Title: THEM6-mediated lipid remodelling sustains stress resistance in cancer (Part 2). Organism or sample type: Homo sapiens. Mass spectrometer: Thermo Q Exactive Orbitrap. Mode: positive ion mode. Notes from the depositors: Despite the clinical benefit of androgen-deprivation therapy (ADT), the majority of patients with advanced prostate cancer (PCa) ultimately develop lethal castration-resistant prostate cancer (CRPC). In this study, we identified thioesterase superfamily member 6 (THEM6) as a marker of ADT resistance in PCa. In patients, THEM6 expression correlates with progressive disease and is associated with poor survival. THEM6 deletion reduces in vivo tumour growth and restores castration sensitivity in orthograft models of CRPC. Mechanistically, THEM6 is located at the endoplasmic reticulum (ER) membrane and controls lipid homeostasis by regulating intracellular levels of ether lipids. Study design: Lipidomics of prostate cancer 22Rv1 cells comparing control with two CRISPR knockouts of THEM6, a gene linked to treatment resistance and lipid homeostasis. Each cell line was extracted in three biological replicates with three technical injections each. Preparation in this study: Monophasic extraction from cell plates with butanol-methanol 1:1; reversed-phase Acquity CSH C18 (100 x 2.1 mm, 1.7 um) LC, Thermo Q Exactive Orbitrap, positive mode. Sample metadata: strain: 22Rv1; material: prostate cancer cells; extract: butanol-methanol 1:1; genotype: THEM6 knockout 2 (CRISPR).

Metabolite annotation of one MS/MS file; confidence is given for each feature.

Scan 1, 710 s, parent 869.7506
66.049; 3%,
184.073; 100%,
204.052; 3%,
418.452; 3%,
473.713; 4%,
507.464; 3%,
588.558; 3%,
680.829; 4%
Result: SM 46:2;O2, C51H101N2O6P, [M+H]+; sphingomyelin by its class-specific fragments. Only the total of carbons and double bonds is known.
Fragment ions: m/z 184.073 C5H15NO4P+

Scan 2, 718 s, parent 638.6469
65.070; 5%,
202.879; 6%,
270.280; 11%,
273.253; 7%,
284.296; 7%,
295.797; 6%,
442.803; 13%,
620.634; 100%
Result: Likely formula C41H83NO3 ([M+H]+, ion C41H84NO3+). Likely class: Sphingolipids. (p = 0.98).
Fragment ions: m/z 270.280 C17H36NO+; m/z 284.296 C18H38NO+; m/z 620.634 C41H82NO2+ (H2O lost)

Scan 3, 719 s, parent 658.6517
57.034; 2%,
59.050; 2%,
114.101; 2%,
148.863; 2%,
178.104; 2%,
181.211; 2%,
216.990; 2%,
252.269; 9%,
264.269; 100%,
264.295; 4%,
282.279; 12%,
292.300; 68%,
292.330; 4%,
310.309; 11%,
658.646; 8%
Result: Cer 44:2;O2, C44H85NO3, [M+H-H2O]+; ceramide by its class-specific fragments.
Fragment ions: m/z 252.269 C17H34N+; m/z 264.269 C18H34N+; m/z 282.279 C18H36NO+; m/z 292.300 C20H38N+; m/z 310.309 C20H40NO+; m/z 658.646 C44H84NO2+ (precursor)

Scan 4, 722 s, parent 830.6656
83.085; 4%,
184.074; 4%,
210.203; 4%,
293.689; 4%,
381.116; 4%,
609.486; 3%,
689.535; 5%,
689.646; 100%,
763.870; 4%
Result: Level 3: PE 42:1 | C47H92NO8P | [M+H]+. Only the total of carbons and double bonds is known.
Fragment ions: m/z 689.646 C45H85O4+ (C2H8NO4P lost)

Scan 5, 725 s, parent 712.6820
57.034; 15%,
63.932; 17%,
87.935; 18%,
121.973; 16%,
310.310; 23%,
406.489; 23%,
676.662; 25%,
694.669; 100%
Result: Likely formula C44H89NO5 ([M+H]+, ion C44H90NO5+). Likely class: Sphingolipids. (p = 0.94).
Fragment ions: m/z 57.034 C3H5O+; m/z 310.310 C20H40NO+; m/z 676.662 C44H86NO3+ (2 H2O lost); m/z 694.669 C44H88NO4+ (H2O lost)
